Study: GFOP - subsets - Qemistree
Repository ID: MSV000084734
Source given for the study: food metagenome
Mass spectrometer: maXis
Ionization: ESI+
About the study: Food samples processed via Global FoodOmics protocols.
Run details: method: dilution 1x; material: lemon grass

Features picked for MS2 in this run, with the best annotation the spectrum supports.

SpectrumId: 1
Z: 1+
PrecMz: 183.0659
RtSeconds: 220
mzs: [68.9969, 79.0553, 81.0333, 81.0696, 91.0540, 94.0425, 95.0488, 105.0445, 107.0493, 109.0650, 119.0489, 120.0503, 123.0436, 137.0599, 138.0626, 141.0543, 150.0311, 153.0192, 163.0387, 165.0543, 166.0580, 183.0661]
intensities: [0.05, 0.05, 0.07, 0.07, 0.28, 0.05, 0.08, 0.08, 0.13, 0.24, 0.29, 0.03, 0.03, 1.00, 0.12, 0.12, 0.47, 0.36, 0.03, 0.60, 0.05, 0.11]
assignment: ["C3HO2+", null, "C5H5O+", "C6H9+", "C7H7+ (C2H4O4 lost)", null, "C6H7O+ (C3H4O3 lost)", null, "C7H7O+ (C2H4O3 lost)", "C7H9O+ (C2H2O3 lost)", "C8H7O+ (CH2O2 + H2O lost)", null, null, "C8H9O2+ (CH2O2 lost)", null, "C7H9O3+ (C2H2O lost)", "C8H6O3+•", null, null, "C9H9O3+ (H2O lost)", null, "C9H11O4+ (precursor)"]
-> Ion formula C9H11O4+; adduct and structure open. Likely class: Organooxygen compounds.

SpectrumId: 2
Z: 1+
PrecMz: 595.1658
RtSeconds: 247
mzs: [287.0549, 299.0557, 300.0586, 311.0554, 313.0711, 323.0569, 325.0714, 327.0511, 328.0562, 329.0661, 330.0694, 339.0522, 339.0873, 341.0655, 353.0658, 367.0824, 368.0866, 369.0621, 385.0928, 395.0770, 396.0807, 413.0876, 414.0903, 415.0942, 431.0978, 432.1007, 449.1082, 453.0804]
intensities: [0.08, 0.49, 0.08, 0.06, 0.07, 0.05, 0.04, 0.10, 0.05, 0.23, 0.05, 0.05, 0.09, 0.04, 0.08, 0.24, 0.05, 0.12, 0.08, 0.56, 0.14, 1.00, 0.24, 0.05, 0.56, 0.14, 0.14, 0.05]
assignment: ["C15H11O6+", "C16H11O6+", null, "C17H11O6+", "C17H13O6+", null, null, "C17H11O7+", null, "C17H13O7+", null, null, "C19H15O6+", null, "C19H13O7+", "C20H15O7+", null, "C19H13O8+", "C20H17O8+", null, null, "C21H17O9+", null, null, "C21H19O10+", null, "C21H21O11+", null]
-> Ion formula C27H31O15+; adduct and structure open.
